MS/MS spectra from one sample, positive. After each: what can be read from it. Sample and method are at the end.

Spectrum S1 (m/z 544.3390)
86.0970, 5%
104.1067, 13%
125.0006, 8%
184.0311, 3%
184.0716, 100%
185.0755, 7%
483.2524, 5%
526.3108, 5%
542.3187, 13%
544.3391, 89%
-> Fragments are those of a lysophosphatidylcholine. Mass fits LPC 20:4, C28H50NO7P, as [M+H]+. Elutes at 7.4 min.
Peak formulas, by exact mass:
  544.3391 precursor
  184.0716 C5H15NO4P+
  104.1067 C5H14NO+
  86.0970 C5H12N+

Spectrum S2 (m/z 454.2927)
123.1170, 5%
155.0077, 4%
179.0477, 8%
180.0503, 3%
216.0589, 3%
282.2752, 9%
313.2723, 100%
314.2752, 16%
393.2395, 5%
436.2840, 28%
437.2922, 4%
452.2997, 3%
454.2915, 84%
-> [M+H]+ of LPE 16:0, C21H44NO7P (rule-based lipid annotation). Elutes at 7.4 min.
Peak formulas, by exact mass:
  454.2915 precursor
  393.2395 C19H38O6P+ loss of C2H7NO
  313.2723 C19H37O3+
  123.1170 C9H15+

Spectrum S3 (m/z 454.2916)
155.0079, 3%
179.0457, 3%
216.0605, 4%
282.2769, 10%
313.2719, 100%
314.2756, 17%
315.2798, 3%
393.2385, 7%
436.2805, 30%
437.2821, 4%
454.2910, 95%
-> Lipid: LPE 16:0 (C21H44NO7P, [M+H]+). Elutes at 7.4 min.
Peak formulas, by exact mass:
  454.2910 precursor
  436.2805 C21H43NO6P+ loss of H2O
  393.2385 C19H38O6P+ loss of C2H7NO
  313.2719 C19H37O3+
  282.2769 C18H36NO+
  216.0605 C5H15NO6P+

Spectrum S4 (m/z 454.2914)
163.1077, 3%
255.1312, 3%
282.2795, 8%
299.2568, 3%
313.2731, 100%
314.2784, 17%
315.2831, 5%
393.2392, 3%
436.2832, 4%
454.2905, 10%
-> lysophosphatidylethanolamine; LPE 16:0; C21H44NO7P; [M+H]+. Elutes at 7.3 min.
Peak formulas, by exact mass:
  454.2905 precursor
  436.2832 C21H43NO6P+ loss of H2O
  313.2731 C19H37O3+
  282.2795 C18H36NO+

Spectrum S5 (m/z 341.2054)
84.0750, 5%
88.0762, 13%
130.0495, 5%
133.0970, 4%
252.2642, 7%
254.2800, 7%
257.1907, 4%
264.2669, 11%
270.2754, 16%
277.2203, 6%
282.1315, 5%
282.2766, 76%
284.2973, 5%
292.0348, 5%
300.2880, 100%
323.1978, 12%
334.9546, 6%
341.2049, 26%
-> Unassigned. Elutes at 7.3 min.

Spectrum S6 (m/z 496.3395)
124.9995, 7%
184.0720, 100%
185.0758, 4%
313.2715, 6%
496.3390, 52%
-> Ion formula C24H51NO7P+; adduct and structure open. Likely class: Glycerophospholipids. (p = 0.99). Elutes at 7.3 min.
Peak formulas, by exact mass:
  496.3390 precursor
  313.2715 C19H37O3+
  184.0720 C5H15NO4P+
  124.9995 C2H6O4P+

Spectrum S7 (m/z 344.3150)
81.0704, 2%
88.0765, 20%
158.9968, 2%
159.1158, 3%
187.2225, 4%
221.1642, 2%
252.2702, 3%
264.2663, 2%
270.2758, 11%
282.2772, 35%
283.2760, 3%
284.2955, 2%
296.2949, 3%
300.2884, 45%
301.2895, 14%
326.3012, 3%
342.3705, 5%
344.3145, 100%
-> Ion formula C20H42NO3+; adduct and structure open. (p = 1.00). Elutes at 7.3 min.
Peak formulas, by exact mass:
  344.3145 precursor
  300.2884 C18H38NO2+ loss of C2H4O
  296.2949 C19H38NO+ loss of CH4O2
  282.2772 C18H36NO+ loss of C2H6O2
  270.2758 C17H36NO+ loss of C3H6O2
  264.2663 C18H34N+ loss of C2H8O3
  159.1158 C12H15+
  81.0704 C6H9+
Structure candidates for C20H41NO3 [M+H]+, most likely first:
  4-(hydroxymethyl)-2-methyl-6-tetradecyl-1,3-oxazinan-5-ol, CCCCCCCCCCCCCCC1OC(C)NC(CO)C1O (0.10)
  none of these (0.90)

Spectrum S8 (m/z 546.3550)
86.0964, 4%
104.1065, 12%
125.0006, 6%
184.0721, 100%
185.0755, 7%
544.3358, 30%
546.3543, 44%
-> Lipid: LPC 20:3 (C28H52NO7P, [M+H]+). Elutes at 7.4 min.
Peak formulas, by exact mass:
  546.3543 precursor
  184.0721 C5H15NO4P+
  104.1065 C5H14NO+

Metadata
Organism: Mus musculus
Instrument: maXis
Preparation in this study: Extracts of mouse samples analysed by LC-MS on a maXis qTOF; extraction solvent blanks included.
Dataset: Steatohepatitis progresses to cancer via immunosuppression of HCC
